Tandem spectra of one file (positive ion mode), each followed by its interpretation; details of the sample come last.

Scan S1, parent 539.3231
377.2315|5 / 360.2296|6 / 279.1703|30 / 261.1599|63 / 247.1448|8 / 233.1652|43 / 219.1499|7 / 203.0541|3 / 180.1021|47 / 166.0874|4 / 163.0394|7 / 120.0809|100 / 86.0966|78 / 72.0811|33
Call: Ion C30H43N4O5+, likely [M+H]+ of C30H42N4O5; structure open. Retention time: 539 s.
Peaks: 360.2296: C20H30N3O3+ (loss of C10H13NO2); 279.1703: C15H23N2O3+; 261.1599: C15H21N2O2+; 247.1448: C14H19N2O2+; 233.1652: C14H21N2O+; 219.1499: C13H19N2O+; 180.1021: C10H14NO2+; 163.0394: C9H7O3+; 120.0809: C8H10N+; 86.0966: C5H12N+; 72.0811: C4H10N+

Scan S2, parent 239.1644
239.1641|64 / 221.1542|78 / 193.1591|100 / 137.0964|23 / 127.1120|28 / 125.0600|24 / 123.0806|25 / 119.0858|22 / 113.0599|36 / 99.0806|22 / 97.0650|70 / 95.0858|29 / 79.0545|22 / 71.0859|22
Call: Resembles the [M+H-H2O]+ spectrum of 2-(6-hydroxy-6-methyloctyl)-2H-furan-5-one (CCC(C)(O)CCCCCC1C=CC(=O)O1, m/z 209.1536); the precursor differs by +CH2O. Ion formula C14H23O3+. The formula is firmer than the structure. Retention time: 595 s.
Peaks: 239.1641: C14H23O3+ (precursor); 221.1542: C14H21O2+ (loss of H2O); 193.1591: C13H21O+ (loss of CH2O2); 137.0964: C9H13O+ (loss of C5H10O2); 127.1120: C8H15O+ (loss of C6H8O2); 125.0600: C7H9O2+ (loss of C7H14O); 123.0806: C8H11O+ (loss of C6H12O2); 119.0858: C9H11+ (loss of C5H12O3); 113.0599: C6H9O2+ (loss of C8H14O); 99.0806: C6H11O+ (loss of C8H12O2); 97.0650: C6H9O+ (loss of C8H14O2); 95.0858: C7H11+ (loss of C7H12O3); 79.0545: C6H7+ (loss of C8H16O3)

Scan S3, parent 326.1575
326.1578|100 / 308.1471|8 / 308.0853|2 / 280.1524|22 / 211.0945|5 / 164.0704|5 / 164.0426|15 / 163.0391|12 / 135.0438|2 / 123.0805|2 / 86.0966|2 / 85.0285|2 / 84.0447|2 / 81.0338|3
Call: Ion C14H25NNaO6+, likely [M+Na]+ of C14H25NO6; structure open. Retention time: 534 s.
Peaks: 326.1578: C14H25NNaO6+ (precursor); 308.1471: C14H23NNaO5+ (loss of H2O); 280.1524: C13H23NNaO4+ (loss of CH2O2); 211.0945: C9H16NaO4+ (loss of C5H9NO2); 164.0704: C9H10NO2+ (loss of C5H15NaO4); 163.0391: C9H7O3+ (loss of C5H18NNaO3); 135.0438: C8H7O2+ (loss of C6H18NNaO4); 123.0805: C8H11O+; 86.0966: C5H12N+; 85.0285: C4H5O2+; 84.0447: C4H6NO+; 81.0338: C5H5O+

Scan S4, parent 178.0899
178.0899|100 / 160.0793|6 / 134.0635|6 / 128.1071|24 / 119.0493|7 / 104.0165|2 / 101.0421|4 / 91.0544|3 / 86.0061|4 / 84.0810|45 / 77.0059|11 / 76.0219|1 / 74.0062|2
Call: Ion formula probably C7H16NO2S+. Retention time: 507 s.
Peaks: 178.0899: C7H16NO2S+ (precursor); 160.0793: C7H14NOS+ (loss of H2O); 134.0635: C5H12NOS+ (loss of C2H4O); 128.1071: C7H14NO+ (loss of H2OS); 104.0165: C3H6NOS+ (loss of C4H10O); 101.0421: C5H9S+ (loss of C2H7NO2); 91.0544: C7H7+ (loss of H9NO2S); 86.0061: C3H4NS+ (loss of C4H12O2); 84.0810: C5H10N+ (loss of C2H6O2S); 77.0059: C2H5OS+ (loss of C5H11NO)

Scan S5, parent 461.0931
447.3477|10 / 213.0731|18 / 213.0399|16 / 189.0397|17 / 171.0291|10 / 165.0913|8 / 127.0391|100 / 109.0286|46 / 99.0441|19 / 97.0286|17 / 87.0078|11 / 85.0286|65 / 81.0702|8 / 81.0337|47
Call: Ion formula probably C18H21O14+. Retention time: 564 s.
Peaks: 213.0399: C9H9O6+; 189.0397: C7H9O6+; 171.0291: C7H7O5+; 165.0913: C10H13O2+; 127.0391: C6H7O3+; 109.0286: C6H5O2+; 99.0441: C5H7O2+; 97.0286: C5H5O2+; 87.0078: C3H3O3+; 85.0286: C4H5O2+; 81.0702: C6H9+; 81.0337: C5H5O+

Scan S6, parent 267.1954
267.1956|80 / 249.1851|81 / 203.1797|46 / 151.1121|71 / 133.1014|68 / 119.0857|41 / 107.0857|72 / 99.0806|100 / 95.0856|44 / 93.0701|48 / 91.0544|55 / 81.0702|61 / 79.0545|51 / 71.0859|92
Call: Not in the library, but it fragments like FA 18:4;O offset by -26.0157 = -C2H2. Ion C16H27O3+, neutral C16H26O3. Treat the relationship as a lead only. Retention time: 591 s.
Peaks: 267.1956: C16H27O3+ (precursor); 249.1851: C16H25O2+ (loss of H2O); 203.1797: C15H23+ (loss of CH2O2 + H2O); 151.1121: C10H15O+ (loss of C6H12O2); 133.1014: C10H13+ (loss of C6H14O3); 119.0857: C9H11+ (loss of C7H16O3); 107.0857: C8H11+ (loss of C8H16O3); 99.0806: C6H11O+ (loss of C10H16O2); 95.0856: C7H11+ (loss of C9H16O3); 93.0701: C7H9+ (loss of C9H18O3); 91.0544: C7H7+ (loss of C9H20O3); 81.0702: C6H9+ (loss of C10H18O3); 79.0545: C6H7+ (loss of C10H20O3); 71.0859: C5H11+ (loss of C11H16O3)

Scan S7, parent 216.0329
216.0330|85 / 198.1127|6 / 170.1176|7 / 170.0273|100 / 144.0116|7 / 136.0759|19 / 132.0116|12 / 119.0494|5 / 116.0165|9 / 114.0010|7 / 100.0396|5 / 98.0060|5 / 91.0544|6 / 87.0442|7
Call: C8H10NO4S+ fits the precursor and fragments; [M+H]+ of C8H9NO4S. Structure not assigned. Retention time: 603 s.
Peaks: 216.0330: C8H10NO4S+ (precursor); 170.0273: C7H8NO2S+ (loss of CH2O2); 144.0116: C5H6NO2S+ (loss of C3H4O2); 136.0759: C8H10NO+ (loss of SO3); 132.0116: C4H6NO2S+ (loss of C4H4O2); 119.0494: C8H7O+ (loss of H3NO3S); 116.0165: C4H6NOS+ (loss of C4H4O3); 114.0010: C4H4NOS+ (loss of C4H6O3); 100.0396: C4H6NO2+ (loss of C4H4O2S); 98.0060: C4H4NS+ (loss of C4H6O4); 91.0544: C7H7+ (loss of CH3NO4S); 87.0442: C4H7O2+ (loss of C4H3NO2S)

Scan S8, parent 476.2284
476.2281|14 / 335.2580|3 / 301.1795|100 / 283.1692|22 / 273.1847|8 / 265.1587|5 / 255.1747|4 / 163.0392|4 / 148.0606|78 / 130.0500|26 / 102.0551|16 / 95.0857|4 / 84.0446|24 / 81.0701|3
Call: Ion formula C25H34NO8+; adduct and structure open. Retention time: 625 s.
Peaks: 476.2281: C25H34NO8+ (precursor); 301.1795: C19H25O3+ (loss of C6H9NO5); 283.1692: C19H23O2+ (loss of C6H11NO6); 273.1847: C18H25O2+; 265.1587: C19H21O+; 255.1747: C18H23O+; 163.0392: C9H7O3+; 148.0606: C5H10NO4+; 130.0500: C5H8NO3+; 102.0551: C4H8NO2+; 84.0446: C4H6NO+

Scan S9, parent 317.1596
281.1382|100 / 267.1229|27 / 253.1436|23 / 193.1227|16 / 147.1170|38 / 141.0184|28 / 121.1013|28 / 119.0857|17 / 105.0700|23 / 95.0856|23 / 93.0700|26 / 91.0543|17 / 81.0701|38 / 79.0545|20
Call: Ion C15H25O7+, likely [M+H]+ of C15H24O7; structure open. Retention time: 559 s.
Peaks: 281.1382: C15H21O5+ (loss of 2 H2O); 267.1229: C14H19O5+ (loss of CH6O2); 253.1436: C14H21O4+ (loss of CH2O2 + H2O); 193.1227: C12H17O2+ (loss of C3H8O5); 147.1170: C11H15+ (loss of C4H10O7); 141.0184: C6H5O4+ (loss of C9H20O3); 121.1013: C9H13+ (loss of C6H12O7); 119.0857: C9H11+ (loss of C6H14O7); 105.0700: C8H9+; 95.0856: C7H11+; 93.0700: C7H9+; 91.0543: C7H7+; 81.0701: C6H9+; 79.0545: C6H7+

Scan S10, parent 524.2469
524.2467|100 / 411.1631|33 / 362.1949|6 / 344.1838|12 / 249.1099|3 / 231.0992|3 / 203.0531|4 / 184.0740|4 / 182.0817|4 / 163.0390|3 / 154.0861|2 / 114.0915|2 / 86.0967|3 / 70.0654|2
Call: Ion C24H39NNaO10+, likely [M+Na]+ of C24H39NO10; structure open. Retention time: 529 s.
Peaks: 524.2467: C24H39NNaO10+ (precursor); 411.1631: C18H28NaO9+ (loss of C6H11NO); 362.1949: C18H29NNaO5+ (loss of C6H10O5); 344.1838: C18H27NNaO4+ (loss of C6H12O6); 249.1099: C12H18NaO4+; 231.0992: C12H16NaO3+; 203.0531: C6H12NaO6+; 184.0740: C10H11NNaO+; 182.0817: C9H12NO3+; 163.0390: C9H7O3+; 154.0861: C8H12NO2+; 114.0915: C6H12NO+; 86.0967: C5H12N+; 70.0654: C4H8N+

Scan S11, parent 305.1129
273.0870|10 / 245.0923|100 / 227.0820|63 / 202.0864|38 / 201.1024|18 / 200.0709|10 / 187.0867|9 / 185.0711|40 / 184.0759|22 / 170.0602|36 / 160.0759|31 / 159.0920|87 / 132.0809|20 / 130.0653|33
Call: Ion C15H17N2O5+, likely [M+H]+ of C15H16N2O5; structure open. Class: Carboxylic acids and derivatives. Retention time: 608 s.
Peaks: 273.0870: C14H13N2O4+ (loss of CH4O); 245.0923: C13H13N2O3+ (loss of C2H4O2); 227.0820: C13H11N2O2+ (loss of C2H6O3); 202.0864: C12H12NO2+ (loss of C3H5NO3); 201.1024: C12H13N2O+ (loss of C3H4O4); 200.0709: C12H10NO2+ (loss of C3H7NO3); 187.0867: C11H11N2O+ (loss of C4H6O4); 185.0711: C11H9N2O+ (loss of C4H8O4); 184.0759: C12H10NO+ (loss of C3H7NO4); 170.0602: C11H8NO+ (loss of C4H9NO4); 160.0759: C10H10NO+ (loss of C5H7NO4); 159.0920: C10H11N2+ (loss of C5H6O5); 132.0809: C9H10N+ (loss of C6H7NO5); 130.0653: C9H8N+ (loss of C6H9NO5)

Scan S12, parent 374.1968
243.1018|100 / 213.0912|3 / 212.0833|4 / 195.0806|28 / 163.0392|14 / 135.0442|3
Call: Ion formula probably C21H28NO5+. Retention time: 540 s.
Peaks: 243.1018: C15H15O3+ (loss of C6H13NO2); 195.0806: C14H11O+ (loss of C7H17NO4); 163.0392: C9H7O3+

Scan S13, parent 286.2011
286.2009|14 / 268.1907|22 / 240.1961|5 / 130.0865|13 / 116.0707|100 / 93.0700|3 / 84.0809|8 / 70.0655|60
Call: Ion formula C15H28NO4+; adduct and structure open. Class: Carboxylic acids and derivatives. Retention time: 542 s.
Peaks: 286.2009: C15H28NO4+ (precursor); 268.1907: C15H26NO3+ (loss of H2O); 240.1961: C14H26NO2+ (loss of CH2O2); 130.0865: C6H12NO2+ (loss of C9H16O2); 116.0707: C5H10NO2+ (loss of C10H18O2); 84.0809: C5H10N+; 70.0655: C4H8N+

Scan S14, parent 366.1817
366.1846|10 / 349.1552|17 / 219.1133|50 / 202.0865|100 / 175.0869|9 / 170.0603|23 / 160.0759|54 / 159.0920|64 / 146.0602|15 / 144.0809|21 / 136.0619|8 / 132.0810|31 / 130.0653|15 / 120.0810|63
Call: Ion C21H24N3O3+, likely [M+H]+ of C21H23N3O3; structure open. Class: Carboxylic acids and derivatives. Retention time: 516 s.
Possible structures for C21H23N3O3 [M+H]+ (probability): COC(=O)C(Cc1ccccc1)NC(=O)C(N)Cc1c[nH]c2ccccc12 (in silico): 0.15; COC(=O)C(Cc1c[nH]c2ccccc12)NC(=O)C(N)Cc1ccccc1: 0.12; other: 0.73
Peaks: 366.1846: C21H24N3O3+ (precursor); 349.1552: C21H21N2O3+ (loss of NH3); 219.1133: C12H15N2O2+ (loss of C9H9NO); 202.0865: C12H12NO2+ (loss of C9H12N2O); 175.0869: C10H11N2O+ (loss of C11H13NO2); 170.0603: C11H8NO+ (loss of C10H16N2O2); 160.0759: C10H10NO+; 159.0920: C10H11N2+; 146.0602: C9H8NO+; 144.0809: C10H10N+; 132.0810: C9H10N+; 130.0653: C9H8N+; 120.0810: C8H10N+

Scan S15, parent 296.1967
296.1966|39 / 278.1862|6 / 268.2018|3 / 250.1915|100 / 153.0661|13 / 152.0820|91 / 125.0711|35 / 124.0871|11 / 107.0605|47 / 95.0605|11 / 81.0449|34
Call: Ion C15H26N3O3+, likely [M+H]+ of C15H25N3O3; structure open. Retention time: 510 s.
Peaks: 296.1966: C15H26N3O3+ (precursor); 278.1862: C15H24N3O2+ (loss of H2O); 250.1915: C14H24N3O+ (loss of CH2O2); 153.0661: C7H9N2O2+ (loss of C8H17NO); 152.0820: C7H10N3O+ (loss of C8H16O2); 125.0711: C6H9N2O+ (loss of C9H17NO2); 124.0871: C6H10N3+ (loss of C9H16O3); 107.0605: C6H7N2+ (loss of C9H19NO3); 95.0605: C5H7N2+; 81.0449: C4H5N2+

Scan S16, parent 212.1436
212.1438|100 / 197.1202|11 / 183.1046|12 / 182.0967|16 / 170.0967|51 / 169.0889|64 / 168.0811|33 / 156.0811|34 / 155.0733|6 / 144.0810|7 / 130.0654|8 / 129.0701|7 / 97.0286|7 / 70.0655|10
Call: Ion formula C15H18N+; adduct and structure open. Retention time: 510 s.
Peaks: 212.1438: C15H18N+ (precursor); 197.1202: C14H15N+•; 183.1046: C13H13N+•; 182.0967: C13H12N+ (loss of C2H6); 170.0967: C12H12N+ (loss of C3H6); 169.0889: C12H11N+•; 168.0811: C12H10N+ (loss of C3H8); 156.0811: C11H10N+ (loss of C4H8); 144.0810: C10H10N+ (loss of C5H8); 130.0654: C9H8N+ (loss of C6H10); 129.0701: C10H9+ (loss of C5H9N); 70.0655: C4H8N+ (loss of C11H10)

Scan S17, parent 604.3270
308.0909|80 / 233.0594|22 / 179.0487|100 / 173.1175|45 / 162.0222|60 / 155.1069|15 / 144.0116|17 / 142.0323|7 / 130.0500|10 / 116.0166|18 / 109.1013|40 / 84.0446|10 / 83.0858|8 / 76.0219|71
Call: Ion formula probably C28H50N3O9S+. Class: Carboxylic acids and derivatives. Retention time: 627 s.
Peaks: 173.1175: C9H17O3+; 162.0222: C5H8NO3S+; 155.1069: C9H15O2+; 144.0116: C5H6NO2S+; 142.0323: C6H8NOS+; 130.0500: C5H8NO3+; 116.0166: C4H6NOS+; 109.1013: C8H13+; 84.0446: C4H6NO+; 83.0858: C6H11+; 76.0219: C2H6NS+

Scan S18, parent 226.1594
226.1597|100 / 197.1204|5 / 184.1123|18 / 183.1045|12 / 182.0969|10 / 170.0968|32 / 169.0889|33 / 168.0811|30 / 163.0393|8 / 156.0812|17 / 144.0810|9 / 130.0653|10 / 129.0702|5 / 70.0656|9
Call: Ion formula C16H20N+; adduct and structure open. Retention time: 527 s.
Peaks: 226.1597: C16H20N+ (precursor); 197.1204: C14H15N+•; 184.1123: C13H14N+ (loss of C3H6); 183.1045: C13H13N+•; 182.0969: C13H12N+ (loss of C3H8); 170.0968: C12H12N+ (loss of C4H8); 169.0889: C12H11N+•; 168.0811: C12H10N+ (loss of C4H10); 156.0812: C11H10N+ (loss of C5H10); 144.0810: C10H10N+ (loss of C6H10); 130.0653: C9H8N+ (loss of C7H12); 129.0702: C10H9+ (loss of C6H11N); 70.0656: C4H8N+ (loss of C12H12)

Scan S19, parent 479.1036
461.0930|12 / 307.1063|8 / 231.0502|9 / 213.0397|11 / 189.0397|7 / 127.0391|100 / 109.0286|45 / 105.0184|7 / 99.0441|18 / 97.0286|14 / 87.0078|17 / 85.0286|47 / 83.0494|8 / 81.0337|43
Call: Ion formula probably C18H23O15+. Retention time: 562 s.
Peaks: 461.0930: C18H21O14+ (loss of H2O); 231.0502: C9H11O7+; 213.0397: C9H9O6+; 189.0397: C7H9O6+; 127.0391: C6H7O3+; 109.0286: C6H5O2+; 105.0184: C3H5O4+; 99.0441: C5H7O2+; 97.0286: C5H5O2+; 87.0078: C3H3O3+; 85.0286: C4H5O2+; 83.0494: C5H7O+; 81.0337: C5H5O+

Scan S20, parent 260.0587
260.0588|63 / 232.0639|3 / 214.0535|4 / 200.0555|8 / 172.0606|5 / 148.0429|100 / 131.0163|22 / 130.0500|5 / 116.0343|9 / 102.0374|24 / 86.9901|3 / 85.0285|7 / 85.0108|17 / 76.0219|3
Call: Ion formula probably C10H14NO5S+. Class: Carboxylic acids and derivatives. Retention time: 589 s.
Possible structures for C10H13NO5S [M+H]+ (probability): CC1SCC(C(=O)O)N1C(=O)C1CCC(=O)O1 (in silico): 0.12; other: 0.88
Peaks: 260.0588: C10H14NO5S+ (precursor); 214.0535: C9H12NO3S+ (loss of CH2O2); 200.0555: C8H10NO5+ (loss of C2H4S); 172.0606: C7H10NO4+ (loss of C3H4OS); 148.0429: C5H10NO2S+ (loss of C5H4O3); 131.0163: C5H7O2S+ (loss of C5H7NO3); 130.0500: C5H8NO3+ (loss of C5H6O2S); 116.0343: C4H6NO3+ (loss of C6H8O2S); 102.0374: C4H8NS+ (loss of C6H6O5); 85.0285: C4H5O2+ (loss of C6H9NO3S); 85.0108: C4H5S+ (loss of C6H9NO5)

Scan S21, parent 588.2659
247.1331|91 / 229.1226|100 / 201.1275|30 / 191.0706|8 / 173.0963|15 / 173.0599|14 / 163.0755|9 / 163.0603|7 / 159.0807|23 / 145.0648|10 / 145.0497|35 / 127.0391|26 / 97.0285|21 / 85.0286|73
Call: Ion C27H42NO13+, likely [M+NH4]+ of C27H38O13; structure open. Retention time: 552 s.
Peaks: 247.1331: C15H19O3+; 229.1226: C15H17O2+; 201.1275: C14H17O+; 191.0706: C11H11O3+; 173.0963: C12H13O+; 173.0599: C11H9O2+; 163.0755: C10H11O2+; 163.0603: C6H11O5+; 159.0807: C11H11O+; 145.0648: C10H9O+; 145.0497: C6H9O4+; 127.0391: C6H7O3+; 97.0285: C5H5O2+; 85.0286: C4H5O2+

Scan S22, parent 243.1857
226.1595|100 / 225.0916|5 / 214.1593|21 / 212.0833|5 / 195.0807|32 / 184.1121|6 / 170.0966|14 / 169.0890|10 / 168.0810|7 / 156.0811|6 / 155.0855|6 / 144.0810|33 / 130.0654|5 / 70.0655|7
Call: Ion C16H23N2+, likely [M+H]+ of C16H22N2; structure open. Retention time: 527 s.
Possible structures for C16H22N2 [M+H]+ (probability): 1-pentyl-2,3,4,9-tetrahydro-1H-pyrido[3,4-b]indole, CCCCCC1NCCc2c1[nH]c1ccccc21: 0.07; CCCCC1(C)NCCc2c1[nH]c1ccccc21 (in silico): 0.05; CC(C)CCC1NCCc2c1[nH]c1ccccc21 (in silico): 0.03; other: 0.85
Peaks: 226.1595: C16H20N+ (loss of NH3); 214.1593: C15H20N+ (loss of CH3N); 184.1121: C13H14N+ (loss of C3H9N); 170.0966: C12H12N+ (loss of C4H11N); 169.0890: C12H11N+•; 156.0811: C11H10N+ (loss of C5H13N); 155.0855: C12H11+ (loss of C4H12N2); 144.0810: C10H10N+ (loss of C6H13N); 130.0654: C9H8N+ (loss of C7H15N); 70.0655: C4H8N+ (loss of C12H15N)

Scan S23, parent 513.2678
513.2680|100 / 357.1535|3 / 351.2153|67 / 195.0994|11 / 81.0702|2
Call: Ion C24H42NaO10+, likely [M+Na]+ of C24H42O10; structure open. Class: Fatty Acyls. Retention time: 582 s.
Peaks: 513.2680: C24H42NaO10+ (precursor); 351.2153: C18H32NaO5+ (loss of C6H10O5); 195.0994: C9H16NaO3+

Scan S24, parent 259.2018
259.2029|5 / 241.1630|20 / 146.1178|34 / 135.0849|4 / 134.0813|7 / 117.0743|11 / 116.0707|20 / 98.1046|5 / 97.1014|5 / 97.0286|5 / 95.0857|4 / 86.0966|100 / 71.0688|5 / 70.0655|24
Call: Ion C13H27N2O3+, likely [M+H]+ of C13H26N2O3; structure open. Class: Carboxylic acids and derivatives. Retention time: 506 s.
Possible structures for C13H26N2O3 [M+H]+ (probability): Leu-leu-ome, COC(=O)C(CC(C)C)NC(=O)C(N)CC(C)C: 0.12; other: 0.88
Peaks: 259.2029: C13H27N2O3+ (precursor); 146.1178: C7H16NO2+ (loss of C6H11NO); 134.0813: C5H12NO3+ (loss of C8H15N); 116.0707: C5H10NO2+ (loss of C8H17NO); 97.1014: C7H13+ (loss of C6H14N2O3); 97.0286: C5H5O2+ (loss of C8H22N2O); 86.0966: C5H12N+ (loss of C8H15NO3); 70.0655: C4H8N+ (loss of C9H19NO3)

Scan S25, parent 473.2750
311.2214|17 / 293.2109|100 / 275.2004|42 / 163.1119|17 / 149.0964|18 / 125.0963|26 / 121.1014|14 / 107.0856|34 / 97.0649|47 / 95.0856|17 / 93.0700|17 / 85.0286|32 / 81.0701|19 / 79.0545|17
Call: Ion formula C24H41O9+; adduct and structure open. Retention time: 561 s.
Peaks: 311.2214: C18H31O4+ (loss of C6H10O5); 293.2109: C18H29O3+ (loss of C6H12O6); 275.2004: C18H27O2+ (loss of C6H14O7); 163.1119: C11H15O+; 149.0964: C10H13O+; 125.0963: C8H13O+; 121.1014: C9H13+; 107.0856: C8H11+; 97.0649: C6H9O+; 95.0856: C7H11+; 93.0700: C7H9+; 85.0286: C4H5O2+; 81.0701: C6H9+; 79.0545: C6H7+

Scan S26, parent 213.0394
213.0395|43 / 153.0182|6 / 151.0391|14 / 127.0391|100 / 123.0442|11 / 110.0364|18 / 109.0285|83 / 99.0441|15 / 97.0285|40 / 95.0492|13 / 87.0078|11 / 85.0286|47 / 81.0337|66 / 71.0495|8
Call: Ion formula C9H9O6+; adduct and structure open. Retention time: 563 s.
Peaks: 213.0395: C9H9O6+ (precursor); 153.0182: C7H5O4+ (loss of C2H4O2); 151.0391: C8H7O3+ (loss of CH2O3); 127.0391: C6H7O3+ (loss of C3H2O3); 123.0442: C7H7O2+ (loss of C2H2O4); 110.0364: C6H6O2+•; 109.0285: C6H5O2+ (loss of C3H4O4); 99.0441: C5H7O2+ (loss of C4H2O4); 97.0285: C5H5O2+ (loss of C4H4O4); 95.0492: C6H7O+ (loss of C3H2O5); 87.0078: C3H3O3+ (loss of C6H6O3); 85.0286: C4H5O2+ (loss of C5H4O4); 81.0337: C5H5O+ (loss of C4H4O5)

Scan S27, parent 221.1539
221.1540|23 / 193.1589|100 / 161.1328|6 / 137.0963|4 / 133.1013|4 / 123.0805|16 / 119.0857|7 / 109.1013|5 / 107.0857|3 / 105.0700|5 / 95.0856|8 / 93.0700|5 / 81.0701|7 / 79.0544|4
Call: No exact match. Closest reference: Safranal, CC1=C(C=O)C(C)(C)CC=C1 ([M+H]+ 151.1117), shifted by +70.0419 (+C4H6O). Likely C14H20O2, observed as [M+H]+. The formula is firmer than the structure. Retention time: 567 s.
Peaks: 221.1540: C14H21O2+ (precursor); 193.1589: C13H21O+ (loss of CO); 137.0963: C9H13O+ (loss of C5H8O); 133.1013: C10H13+ (loss of C4H8O2); 123.0805: C8H11O+ (loss of C6H10O); 109.1013: C8H13+ (loss of C6H8O2); 107.0857: C8H11+ (loss of C6H10O2); 105.0700: C8H9+ (loss of C6H12O2); 95.0856: C7H11+ (loss of C7H10O2); 93.0700: C7H9+ (loss of C7H12O2); 81.0701: C6H9+ (loss of C8H12O2)

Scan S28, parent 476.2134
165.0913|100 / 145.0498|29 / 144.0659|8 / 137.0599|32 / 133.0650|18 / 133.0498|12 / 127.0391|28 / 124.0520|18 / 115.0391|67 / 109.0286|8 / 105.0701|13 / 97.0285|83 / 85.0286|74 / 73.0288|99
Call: Ion C21H34NO11+, likely [M+NH4]+ of C21H30O11; structure open. Class: Organooxygen compounds. Retention time: 525 s.
Possible structures for C21H30O11 [M+NH4]+ (probability): Gein, C=CCc1ccc(OC2OC(COC3OCC(O)C(O)C3O)C(O)C(O)C2O)c(OC)c1: 0.44; other: 0.56
Peaks: 165.0913: C10H13O2+; 145.0498: C6H9O4+; 137.0599: C8H9O2+; 133.0650: C9H9O+; 133.0498: C5H9O4+; 127.0391: C6H7O3+; 124.0520: C7H8O2+•; 115.0391: C5H7O3+; 109.0286: C6H5O2+; 105.0701: C8H9+; 97.0285: C5H5O2+; 85.0286: C4H5O2+; 73.0288: C3H5O2+

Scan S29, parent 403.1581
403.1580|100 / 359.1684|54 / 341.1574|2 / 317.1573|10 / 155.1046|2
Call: Ion C16H28NaO10+, likely [M+Na]+ of C16H28O10; structure open. Retention time: 554 s.
Peaks: 403.1580: C16H28NaO10+ (precursor); 359.1684: C15H28NaO8+ (loss of CO2); 317.1573: C13H26NaO7+ (loss of C3H2O3)

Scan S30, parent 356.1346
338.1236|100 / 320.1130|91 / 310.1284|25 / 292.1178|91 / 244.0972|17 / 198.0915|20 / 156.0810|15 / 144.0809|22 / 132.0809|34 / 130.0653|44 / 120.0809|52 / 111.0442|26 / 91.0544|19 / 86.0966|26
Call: Ion C16H22NO8+, likely [M+H]+ of C16H21NO8; structure open. Class: Carboxylic acids and derivatives. Retention time: 554 s.
Possible structures for C16H21NO8 [M+H]+ (probability): COC1C(C(=O)NC(Cc2ccccc2)C(=O)O)OC(O)C(O)C1O (in silico): 0.10; COC1C(O)OC(C(=O)NC(Cc2ccccc2)C(=O)O)C(O)C1O (in silico): 0.03; other: 0.87
Peaks: 338.1236: C16H20NO7+ (loss of H2O); 320.1130: C16H18NO6+ (loss of 2 H2O); 310.1284: C15H20NO6+ (loss of CH2O2); 292.1178: C15H18NO5+ (loss of CH2O2 + H2O); 244.0972: C14H14NO3+ (loss of C2H8O5); 198.0915: C13H12NO+ (loss of C3H10O7); 156.0810: C11H10N+; 144.0809: C10H10N+; 132.0809: C9H10N+; 130.0653: C9H8N+; 120.0809: C8H10N+; 111.0442: C6H7O2+; 91.0544: C7H7+; 86.0966: C5H12N+

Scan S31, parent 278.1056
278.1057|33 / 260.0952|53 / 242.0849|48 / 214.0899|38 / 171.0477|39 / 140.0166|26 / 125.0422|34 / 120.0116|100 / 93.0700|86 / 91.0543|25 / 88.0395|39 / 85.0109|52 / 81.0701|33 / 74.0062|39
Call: Ion formula probably C11H20NO5S+. Retention time: 529 s.
Peaks: 278.1057: C11H20NO5S+ (precursor); 260.0952: C11H18NO4S+ (loss of H2O); 242.0849: C11H16NO3S+ (loss of 2 H2O); 214.0899: C10H16NO2S+ (loss of CH2O2 + H2O); 171.0477: C8H11O2S+ (loss of C3H9NO3); 140.0166: C6H6NOS+ (loss of C5H14O4); 125.0422: C7H9S+ (loss of C4H11NO5); 120.0116: C3H6NO2S+ (loss of C8H14O3); 93.0700: C7H9+ (loss of C4H11NO5S); 91.0543: C7H7+ (loss of C4H13NO5S); 88.0395: C3H6NO2+ (loss of C8H14O3S); 85.0109: C4H5S+ (loss of C7H15NO5); 81.0701: C6H9+ (loss of C5H11NO5S); 74.0062: C2H4NS+

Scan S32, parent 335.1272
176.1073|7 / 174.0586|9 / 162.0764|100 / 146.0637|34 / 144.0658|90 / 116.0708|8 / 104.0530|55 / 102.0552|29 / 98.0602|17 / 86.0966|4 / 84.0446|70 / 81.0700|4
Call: Ion C13H23N2O6S+, likely [M+H]+ of C13H22N2O6S; structure open. Class: Carboxylic acids and derivatives. Retention time: 506 s.
Possible structures for C13H22N2O6S [M+H]+ (probability): COC(=O)C(CCC(=O)O)NC(=O)C(CCSC)NC(C)=O (in silico): 0.20; other: 0.80
Peaks: 176.1073: C11H14NO+ (loss of C2H9NO5S); 174.0586: C7H12NO2S+ (loss of C6H11NO4); 162.0764: C6H12NO4+ (loss of C7H11NO2S); 146.0637: C6H12NOS+ (loss of C7H11NO5); 144.0658: C6H10NO3+ (loss of C7H13NO3S); 116.0708: C5H10NO2+; 104.0530: C4H10NS+; 102.0552: C4H8NO2+; 98.0602: C5H8NO+; 84.0446: C4H6NO+

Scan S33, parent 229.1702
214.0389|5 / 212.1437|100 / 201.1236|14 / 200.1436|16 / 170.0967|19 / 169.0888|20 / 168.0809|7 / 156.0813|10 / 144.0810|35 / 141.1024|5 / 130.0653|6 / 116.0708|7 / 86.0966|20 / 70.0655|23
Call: Ion C15H21N2+, likely [M+H]+ of C15H20N2; structure open. Retention time: 510 s.
Peaks: 212.1437: C15H18N+ (loss of NH3); 200.1436: C14H18N+ (loss of CH3N); 170.0967: C12H12N+ (loss of C3H9N); 169.0888: C12H11N+•; 156.0813: C11H10N+ (loss of C4H11N); 144.0810: C10H10N+ (loss of C5H11N); 130.0653: C9H8N+ (loss of C6H13N); 86.0966: C5H12N+ (loss of C10H9N); 70.0655: C4H8N+ (loss of C11H13N)

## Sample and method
Species: Solanum lycopersicum
Acquired on: Q Exactive
Preparation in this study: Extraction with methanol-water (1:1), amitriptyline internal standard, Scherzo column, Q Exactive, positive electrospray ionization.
Material: Locular Tissue
Method: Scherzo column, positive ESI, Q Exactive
Extract: methanol-water (1:1)
Study: Tomato Endophyte Positive Mode
